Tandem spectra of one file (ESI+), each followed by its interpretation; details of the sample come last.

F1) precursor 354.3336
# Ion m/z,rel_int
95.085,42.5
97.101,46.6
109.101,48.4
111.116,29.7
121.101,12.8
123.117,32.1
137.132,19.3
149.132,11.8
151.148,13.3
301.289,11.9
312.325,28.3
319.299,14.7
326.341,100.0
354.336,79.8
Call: Ion formula C22H44NO2+; adduct and structure open. Elutes at 1333 s.
Peak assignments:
- 354.336 = C22H44NO2+ (precursor)
- 326.341 = C21H44NO+ loss of CO
- 319.299 = C22H39O+ loss of H2O + NH3
- 312.325 = C20H42NO+ loss of C2H2O
- 301.289 = C22H37+ loss of 2 H2O + NH3
- 151.148 = C11H19+
- 149.132 = C11H17+
- 137.132 = C10H17+
- 123.117 = C9H15+
- 121.101 = C9H13+
- 111.116 = C8H15+
- 109.101 = C8H13+
- 97.101 = C7H13+
- 95.085 = C7H11+

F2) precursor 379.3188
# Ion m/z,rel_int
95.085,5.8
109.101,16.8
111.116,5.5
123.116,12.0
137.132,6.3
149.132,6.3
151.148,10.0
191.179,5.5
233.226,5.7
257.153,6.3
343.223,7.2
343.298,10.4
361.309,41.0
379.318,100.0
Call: Ion formula C24H43O3+; adduct and structure open. Elutes at 1195 s.
Peak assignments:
- 379.318 = C24H43O3+ (precursor)
- 361.309 = C24H41O2+ loss of H2O
- 343.298 = C24H39O+ loss of 2 H2O
- 233.226 = C17H29+
- 191.179 = C14H23+
- 151.148 = C11H19+
- 149.132 = C11H17+
- 137.132 = C10H17+
- 123.116 = C9H15+
- 111.116 = C8H15+
- 109.101 = C8H13+
- 95.085 = C7H11+

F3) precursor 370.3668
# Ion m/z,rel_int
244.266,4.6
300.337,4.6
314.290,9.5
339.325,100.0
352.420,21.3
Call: Ion formula C23H48NO2+; adduct and structure open. Elutes at 3111 s.
Peak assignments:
- 339.325 = C22H43O2+ loss of CH5N

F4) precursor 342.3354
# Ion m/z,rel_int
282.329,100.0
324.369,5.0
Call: Ion formula C21H44NO2+; adduct and structure open. Elutes at 2767 s.

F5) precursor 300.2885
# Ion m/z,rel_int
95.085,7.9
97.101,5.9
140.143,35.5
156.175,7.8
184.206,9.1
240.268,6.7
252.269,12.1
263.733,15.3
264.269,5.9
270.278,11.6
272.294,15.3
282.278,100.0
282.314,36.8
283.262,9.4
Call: Likely formula C18H37NO2 ([M+H]+, ion C18H38NO2+). Elutes at 1238 s.
Peak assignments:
- 283.262 = C18H35O2+ loss of NH3
- 282.278 = C18H36NO+ loss of H2O
- 272.294 = C17H38NO+ loss of CO
- 270.278 = C17H36NO+ loss of CH2O
- 264.269 = C18H34N+ loss of 2 H2O
- 252.269 = C17H34N+ loss of CH4O2
- 240.268 = C16H34N+ loss of C2H4O2
- 184.206 = C12H26N+
- 156.175 = C10H22N+
- 140.143 = C9H18N+
- 97.101 = C7H13+
- 95.085 = C7H11+

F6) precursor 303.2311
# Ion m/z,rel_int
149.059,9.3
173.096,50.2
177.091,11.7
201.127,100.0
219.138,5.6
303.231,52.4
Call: Ion formula C20H31O2+; adduct and structure open. Elutes at 1419 s.
Peak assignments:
- 303.231 = C20H31O2+ (precursor)
- 219.138 = C14H19O2+ loss of C6H12
- 201.127 = C14H17O+
- 177.091 = C11H13O2+
- 173.096 = C12H13O+
- 149.059 = C9H9O2+

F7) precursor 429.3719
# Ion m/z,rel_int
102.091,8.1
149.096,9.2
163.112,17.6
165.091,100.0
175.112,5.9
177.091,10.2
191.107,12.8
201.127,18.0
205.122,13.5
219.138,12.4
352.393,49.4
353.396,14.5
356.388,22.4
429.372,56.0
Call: Ion formula C29H49O2+; adduct and structure open. Elutes at 2848 s.
Peak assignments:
- 429.372 = C29H49O2+ (precursor)
- 219.138 = C14H19O2+
- 205.122 = C13H17O2+
- 201.127 = C14H17O+
- 191.107 = C12H15O2+
- 177.091 = C11H13O2+
- 175.112 = C12H15O+
- 165.091 = C10H13O2+
- 163.112 = C11H15O+
- 149.096 = C10H13O+

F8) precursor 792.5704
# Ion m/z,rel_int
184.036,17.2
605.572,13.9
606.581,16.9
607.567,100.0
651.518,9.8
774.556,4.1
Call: Lipid: PS 36:0 (C42H82NO10P, [M+H]+). Only the total of carbons and double bonds is known. Elutes at 2957 s.
Peak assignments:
- 651.518 = C39H71O7+
- 607.567 = C39H75O4+
- 606.581 = C39H76NO3+
- 184.036 = C4H11NO5P+

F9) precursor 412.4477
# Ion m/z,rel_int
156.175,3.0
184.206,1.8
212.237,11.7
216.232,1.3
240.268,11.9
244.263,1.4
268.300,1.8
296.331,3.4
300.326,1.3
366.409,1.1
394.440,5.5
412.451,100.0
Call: Likely formula C27H57NO ([M+H]+, ion C27H58NO+). Elutes at 3155 s.
Peak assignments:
- 412.451 = C27H58NO+ (precursor)
- 394.440 = C27H56N+ loss of H2O
- 366.409 = C25H52N+ loss of C2H6O
- 300.326 = C19H42NO+
- 296.331 = C20H42N+
- 268.300 = C18H38N+
- 244.263 = C15H34NO+
- 240.268 = C16H34N+
- 216.232 = C13H30NO+
- 212.237 = C14H30N+
- 184.206 = C12H26N+
- 156.175 = C10H22N+

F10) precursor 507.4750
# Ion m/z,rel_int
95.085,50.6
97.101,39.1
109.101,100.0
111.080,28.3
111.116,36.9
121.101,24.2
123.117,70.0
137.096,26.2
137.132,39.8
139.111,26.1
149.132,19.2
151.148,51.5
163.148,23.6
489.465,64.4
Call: Ion formula C33H63O3+; adduct and structure open. Elutes at 2423 s.
Peak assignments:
- 489.465 = C33H61O2+ loss of H2O
- 163.148 = C12H19+
- 151.148 = C11H19+
- 149.132 = C11H17+
- 139.111 = C9H15O+
- 137.132 = C10H17+
- 137.096 = C9H13O+
- 123.117 = C9H15+
- 121.101 = C9H13+
- 111.116 = C8H15+
- 111.080 = C7H11O+
- 109.101 = C8H13+
- 97.101 = C7H13+
- 95.085 = C7H11+

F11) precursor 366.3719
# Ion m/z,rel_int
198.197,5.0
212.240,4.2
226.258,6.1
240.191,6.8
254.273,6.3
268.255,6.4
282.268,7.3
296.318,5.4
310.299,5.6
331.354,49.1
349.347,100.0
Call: Ion formula C24H48NO+; adduct and structure open. Elutes at 2842 s.
Peak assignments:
- 349.347 = C24H45O+ loss of NH3

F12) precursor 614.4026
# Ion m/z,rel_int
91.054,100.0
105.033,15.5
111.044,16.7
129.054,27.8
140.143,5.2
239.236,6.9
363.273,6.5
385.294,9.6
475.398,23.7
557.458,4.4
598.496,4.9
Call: Ion formula C36H56NO7+; adduct and structure open. Elutes at 2144 s.
Peak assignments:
- 475.398 = C30H53NO3+•
- 385.294 = C22H41O5+
- 363.273 = C19H39O6+
- 239.236 = C16H31O+
- 129.054 = C6H9O3+
- 111.044 = C6H7O2+
- 105.033 = C7H5O+
- 91.054 = C7H7+

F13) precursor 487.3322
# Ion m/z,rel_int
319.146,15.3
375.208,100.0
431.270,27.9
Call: Likely formula C30H47O3P ([M+H]+, ion C30H48O3P+). Likely class: Benzene and substituted derivatives. Elutes at 2301 s.
Peak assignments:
- 431.270 = C26H40O3P+ loss of C4H8
- 375.208 = C22H32O3P+
- 319.146 = C18H24O3P+
Ranked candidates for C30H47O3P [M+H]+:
- 0.08 CCP(=O)(Oc1ccc(C(C)(C)C)cc1C(C)(C)C)Oc1ccc(C(C)(C)C)cc1C(C)(C)C (in silico)
- 0.06 bis(2,4-ditert-butyl-6-methylphenyl) hydrogen phosphite, Cc1cc(C(C)(C)C)cc(C(C)(C)C)c1OP(O)Oc1c(C)cc(C(C)(C)C)cc1C(C)(C)C
- 0.04 bis(2,4-ditert-butylphenyl) ethyl phosphite, CCOP(Oc1ccc(C(C)(C)C)cc1C(C)(C)C)Oc1ccc(C(C)(C)C)cc1C(C)(C)C
- 0.04 bis(2,6-ditert-butyl-4-methylphenyl) hydrogen phosphite, Cc1cc(C(C)(C)C)c(OP(O)Oc2c(C(C)(C)C)cc(C)cc2C(C)(C)C)c(C(C)(C)C)c1
- 0.78 not listed

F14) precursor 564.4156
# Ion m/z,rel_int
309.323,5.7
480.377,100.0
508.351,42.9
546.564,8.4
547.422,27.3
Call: Not annotated. Elutes at 1460 s.

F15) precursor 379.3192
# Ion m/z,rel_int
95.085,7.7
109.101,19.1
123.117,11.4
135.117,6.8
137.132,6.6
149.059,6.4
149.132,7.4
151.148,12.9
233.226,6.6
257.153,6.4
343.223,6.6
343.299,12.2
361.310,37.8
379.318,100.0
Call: Ion formula C24H43O3+; adduct and structure open. Elutes at 1113 s.
Peak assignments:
- 379.318 = C24H43O3+ (precursor)
- 361.310 = C24H41O2+ loss of H2O
- 343.299 = C24H39O+ loss of 2 H2O
- 233.226 = C17H29+
- 151.148 = C11H19+
- 149.132 = C11H17+
- 149.059 = C9H9O2+
- 137.132 = C10H17+
- 135.117 = C10H15+
- 123.117 = C9H15+
- 109.101 = C8H13+
- 95.085 = C7H11+

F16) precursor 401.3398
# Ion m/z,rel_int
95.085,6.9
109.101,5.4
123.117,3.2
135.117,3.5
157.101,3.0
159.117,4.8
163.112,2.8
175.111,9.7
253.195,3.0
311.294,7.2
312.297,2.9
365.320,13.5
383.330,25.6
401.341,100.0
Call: Ion formula C27H45O2+; adduct and structure open. Elutes at 1919 s.
Peak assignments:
- 401.341 = C27H45O2+ (precursor)
- 383.330 = C27H43O+ loss of H2O
- 365.320 = C27H41+ loss of 2 H2O
- 311.294 = C20H39O2+ loss of C7H6
- 175.111 = C12H15O+
- 163.112 = C11H15O+
- 159.117 = C12H15+
- 157.101 = C12H13+
- 135.117 = C10H15+
- 123.117 = C9H15+
- 109.101 = C8H13+
- 95.085 = C7H11+

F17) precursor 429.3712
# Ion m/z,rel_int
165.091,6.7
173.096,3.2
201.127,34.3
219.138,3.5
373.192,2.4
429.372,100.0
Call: Tentative composition C29H49O2+. Elutes at 2939 s.
Peak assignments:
- 429.372 = C29H49O2+ (precursor)
- 219.138 = C14H19O2+
- 201.127 = C14H17O+
- 173.096 = C12H13O+
- 165.091 = C10H13O2+

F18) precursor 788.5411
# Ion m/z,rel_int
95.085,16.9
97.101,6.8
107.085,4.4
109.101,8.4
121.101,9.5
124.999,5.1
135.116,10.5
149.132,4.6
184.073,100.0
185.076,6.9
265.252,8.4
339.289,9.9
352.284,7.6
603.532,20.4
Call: Likely formula C42H78NO10P ([M+H]+, ion C42H79NO10P+). Likely class: Glycerophospholipids. Elutes at 2571 s.
Peak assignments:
- 603.532 = C39H71O4+
- 352.284 = C21H38NO3+
- 339.289 = C21H39O3+
- 265.252 = C18H33O+
- 184.073 = C5H15NO4P+
- 149.132 = C11H17+
- 135.116 = C10H15+
- 124.999 = C2H6O4P+
- 121.101 = C9H13+
- 109.101 = C8H13+
- 107.085 = C8H11+
- 97.101 = C7H13+
- 95.085 = C7H11+

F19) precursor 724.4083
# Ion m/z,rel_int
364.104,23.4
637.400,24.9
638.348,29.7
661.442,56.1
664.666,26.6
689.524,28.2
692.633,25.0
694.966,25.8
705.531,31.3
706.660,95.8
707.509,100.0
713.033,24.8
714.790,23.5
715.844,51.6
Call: Unassigned. Elutes at 1234 s.

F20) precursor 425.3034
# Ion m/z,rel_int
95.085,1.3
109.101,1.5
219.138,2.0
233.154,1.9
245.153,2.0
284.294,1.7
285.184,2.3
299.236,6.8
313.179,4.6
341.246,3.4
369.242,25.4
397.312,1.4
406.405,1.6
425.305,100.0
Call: The ion is best explained as C28H41O3+. Elutes at 2045 s.
Peak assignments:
- 425.305 = C28H41O3+ (precursor)
- 369.242 = C24H33O3+ loss of C4H8
- 341.246 = C23H33O2+ loss of C5H8O
- 313.179 = C20H25O3+
- 299.236 = C21H31O+
- 285.184 = C19H25O2+
- 245.153 = C16H21O2+
- 233.154 = C15H21O2+
- 219.138 = C14H19O2+
- 109.101 = C8H13+
- 95.085 = C7H11+

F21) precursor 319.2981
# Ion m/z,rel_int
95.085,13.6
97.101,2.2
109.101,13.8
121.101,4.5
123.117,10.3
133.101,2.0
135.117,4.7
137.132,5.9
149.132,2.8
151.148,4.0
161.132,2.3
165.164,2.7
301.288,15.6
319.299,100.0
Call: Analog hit: FA 18:2 | [M+H-H2O]+ | delta +56.0626 | +C4H8. That gives C22H39O+. Likely change: C4H8 more (longer chain). The link is tentative. Elutes at 1264 s.
Peak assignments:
- 319.299 = C22H39O+ (precursor)
- 301.288 = C22H37+ loss of H2O
- 165.164 = C12H21+
- 161.132 = C12H17+
- 151.148 = C11H19+
- 149.132 = C11H17+
- 137.132 = C10H17+
- 135.117 = C10H15+
- 133.101 = C10H13+
- 123.117 = C9H15+
- 121.101 = C9H13+
- 109.101 = C8H13+
- 97.101 = C7H13+
- 95.085 = C7H11+

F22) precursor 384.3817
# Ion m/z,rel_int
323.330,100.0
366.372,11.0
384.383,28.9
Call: Likely formula C24H49NO2 ([M+H]+, ion C24H50NO2+). Elutes at 2279 s.
Peak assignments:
- 384.383 = C24H50NO2+ (precursor)
- 366.372 = C24H48NO+ loss of H2O
- 323.330 = C22H43O+ loss of C2H7NO
Ranked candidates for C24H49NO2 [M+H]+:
- 0.29 NAE 22:0, CCCCCCCCCCCCCCCCCCCCCC(=O)NCCO
- 0.71 not listed

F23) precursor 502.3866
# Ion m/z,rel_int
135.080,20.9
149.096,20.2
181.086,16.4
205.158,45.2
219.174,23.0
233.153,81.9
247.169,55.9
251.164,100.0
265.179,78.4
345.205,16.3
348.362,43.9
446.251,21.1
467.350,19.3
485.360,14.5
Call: The ion is best explained as C31H52NO4+. Elutes at 2014 s.
Peak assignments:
- 485.360 = C31H49O4+ loss of NH3
- 467.350 = C31H47O3+ loss of H2O + NH3
- 348.362 = C24H46N+
- 345.205 = C21H29O4+
- 265.179 = C16H25O3+
- 251.164 = C15H23O3+
- 247.169 = C16H23O2+
- 233.153 = C15H21O2+
- 219.174 = C15H23O+
- 205.158 = C14H21O+
- 181.086 = C10H13O3+
- 149.096 = C10H13O+
- 135.080 = C9H11O+

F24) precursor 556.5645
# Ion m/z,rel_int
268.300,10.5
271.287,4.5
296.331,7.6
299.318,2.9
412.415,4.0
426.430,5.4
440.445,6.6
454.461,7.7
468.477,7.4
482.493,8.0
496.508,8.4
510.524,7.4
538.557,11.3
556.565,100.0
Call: Likely formula C35H73NO3 ([M+H]+, ion C35H74NO3+). Elutes at 3292 s.
Peak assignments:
- 556.565 = C35H74NO3+ (precursor)
- 538.557 = C35H72NO2+ loss of H2O
- 510.524 = C33H68NO2+ loss of C2H6O
- 496.508 = C32H66NO2+ loss of C3H8O
- 482.493 = C31H64NO2+ loss of C4H10O
- 468.477 = C30H62NO2+ loss of C5H12O
- 454.461 = C29H60NO2+
- 440.445 = C28H58NO2+
- 426.430 = C27H56NO2+
- 412.415 = C26H54NO2+
- 296.331 = C20H42N+
- 268.300 = C18H38N+

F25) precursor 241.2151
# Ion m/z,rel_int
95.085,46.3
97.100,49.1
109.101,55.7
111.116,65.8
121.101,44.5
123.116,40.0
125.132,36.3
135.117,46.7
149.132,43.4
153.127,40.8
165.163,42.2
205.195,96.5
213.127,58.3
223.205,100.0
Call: Likely formula C15H28O2 ([M+H]+, ion C15H29O2+). Elutes at 1041 s.
Peak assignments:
- 223.205 = C15H27O+ loss of H2O
- 205.195 = C15H25+ loss of 2 H2O
- 165.163 = C12H21+ loss of C3H8O2
- 153.127 = C10H17O+ loss of C5H12O
- 125.132 = C9H17+
- 123.116 = C9H15+
- 121.101 = C9H13+
- 111.116 = C8H15+
- 109.101 = C8H13+
- 97.100 = C7H13+
- 95.085 = C7H11+

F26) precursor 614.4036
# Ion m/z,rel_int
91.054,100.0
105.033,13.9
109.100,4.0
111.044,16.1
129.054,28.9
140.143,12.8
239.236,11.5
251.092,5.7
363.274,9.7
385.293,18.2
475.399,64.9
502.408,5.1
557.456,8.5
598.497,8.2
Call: Ion formula C36H56NO7+; adduct and structure open. Elutes at 2061 s.
Peak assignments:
- 475.399 = C30H53NO3+•
- 385.293 = C22H41O5+
- 363.274 = C19H39O6+
- 251.092 = C13H15O5+
- 239.236 = C16H31O+
- 129.054 = C6H9O3+
- 111.044 = C6H7O2+
- 109.100 = C8H13+
- 105.033 = C7H5O+
- 91.054 = C7H7+

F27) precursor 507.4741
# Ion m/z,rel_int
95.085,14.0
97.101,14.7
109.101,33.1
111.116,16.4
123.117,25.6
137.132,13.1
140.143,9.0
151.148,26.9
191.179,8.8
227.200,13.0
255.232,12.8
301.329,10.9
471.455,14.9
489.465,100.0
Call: Ion C33H63O3+; neutral C33H62O3, RDBE 3; structure open. Elutes at 2360 s.
Peak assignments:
- 489.465 = C33H61O2+ loss of H2O
- 471.455 = C33H59O+ loss of 2 H2O
- 255.232 = C16H31O2+
- 227.200 = C14H27O2+
- 191.179 = C14H23+
- 151.148 = C11H19+
- 137.132 = C10H17+
- 123.117 = C9H15+
- 111.116 = C8H15+
- 109.101 = C8H13+
- 97.101 = C7H13+
- 95.085 = C7H11+

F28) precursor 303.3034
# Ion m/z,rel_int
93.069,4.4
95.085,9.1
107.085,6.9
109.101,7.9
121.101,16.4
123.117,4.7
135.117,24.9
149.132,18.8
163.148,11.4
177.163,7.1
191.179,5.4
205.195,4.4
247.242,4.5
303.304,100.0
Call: Ion formula C22H39+; adduct and structure open. Elutes at 2321 s.
Peak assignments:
- 303.304 = C22H39+ (precursor)
- 247.242 = C18H31+ loss of C4H8
- 205.195 = C15H25+ loss of C7H14
- 191.179 = C14H23+
- 177.163 = C13H21+
- 163.148 = C12H19+
- 149.132 = C11H17+
- 135.117 = C10H15+
- 123.117 = C9H15+
- 121.101 = C9H13+
- 109.101 = C8H13+
- 107.085 = C8H11+
- 95.085 = C7H11+
- 93.069 = C7H9+
Ranked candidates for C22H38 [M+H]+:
- 0.11 CCC=CCC=CCC=CCC=CCCCCCCCCC (in silico)
- 0.89 not listed

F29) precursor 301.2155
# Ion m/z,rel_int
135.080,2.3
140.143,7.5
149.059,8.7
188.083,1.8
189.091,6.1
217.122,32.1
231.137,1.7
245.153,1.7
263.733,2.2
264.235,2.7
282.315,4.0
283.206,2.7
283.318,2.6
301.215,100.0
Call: Likely formula C20H28O2 ([M+H]+, ion C20H29O2+). Elutes at 1012 s.
Peak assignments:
- 301.215 = C20H29O2+ (precursor)
- 283.206 = C20H27O+ loss of H2O
- 245.153 = C16H21O2+ loss of C4H8
- 231.137 = C15H19O2+ loss of C5H10
- 217.122 = C14H17O2+ loss of C6H12
- 189.091 = C12H13O2+
- 149.059 = C9H9O2+
- 135.080 = C9H11O+

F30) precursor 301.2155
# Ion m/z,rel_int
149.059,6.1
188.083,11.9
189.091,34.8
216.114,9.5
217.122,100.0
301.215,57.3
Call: Ion formula C20H29O2+; adduct and structure open. Elutes at 1159 s.
Peak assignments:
- 301.215 = C20H29O2+ (precursor)
- 217.122 = C14H17O2+ loss of C6H12
- 189.091 = C12H13O2+
- 188.083 = C12H12O2+•
- 149.059 = C9H9O2+

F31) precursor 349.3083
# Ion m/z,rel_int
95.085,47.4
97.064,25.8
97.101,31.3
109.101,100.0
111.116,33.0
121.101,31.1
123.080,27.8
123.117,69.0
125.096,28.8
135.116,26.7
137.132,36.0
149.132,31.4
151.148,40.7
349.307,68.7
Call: Ion formula C23H41O2+; adduct and structure open. Elutes at 1025 s.
Peak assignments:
- 349.307 = C23H41O2+ (precursor)
- 151.148 = C11H19+
- 149.132 = C11H17+
- 137.132 = C10H17+
- 135.116 = C10H15+
- 125.096 = C8H13O+
- 123.117 = C9H15+
- 123.080 = C8H11O+
- 121.101 = C9H13+
- 111.116 = C8H15+
- 109.101 = C8H13+
- 97.101 = C7H13+
- 97.064 = C6H9O+
- 95.085 = C7H11+

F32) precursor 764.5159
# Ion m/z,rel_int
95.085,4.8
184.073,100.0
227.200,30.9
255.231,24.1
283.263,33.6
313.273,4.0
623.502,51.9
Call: Precursor ion composition C43H75NO8P+; no structure assigned. Elutes at 3165 s.
Peak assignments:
- 623.502 = C41H67O4+
- 313.273 = C19H37O3+
- 283.263 = C18H35O2+
- 255.231 = C16H31O2+
- 227.200 = C14H27O2+
- 184.073 = C5H15NO4P+
- 95.085 = C7H11+

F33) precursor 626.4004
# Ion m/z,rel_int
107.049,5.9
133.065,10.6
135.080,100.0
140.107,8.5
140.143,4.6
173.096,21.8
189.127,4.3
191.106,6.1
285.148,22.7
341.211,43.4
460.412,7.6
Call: Likely formula C37H52O7 ([M+NH4]+, ion C37H56NO7+). Elutes at 1289 s.
Peak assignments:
- 341.211 = C22H29O3+
- 285.148 = C18H21O3+
- 191.106 = C12H15O2+
- 189.127 = C13H17O+
- 173.096 = C12H13O+
- 135.080 = C9H11O+
- 133.065 = C9H9O+
- 107.049 = C7H7O+

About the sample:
Species: Homo sapiens
MS platform: LTQ Orbitrap Velos
Sample metadata: time: 0 h; material: primary human microvascular endothelial cells; extract: MPLEx chloroform phase (lipids); treatment: mock infection; method: lipidomics, positive mode, HSS T3 column, LTQ Orbitrap Velos
Title: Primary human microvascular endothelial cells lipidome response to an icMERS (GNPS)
Keywords: omics, lipidomics, MERS-CoV
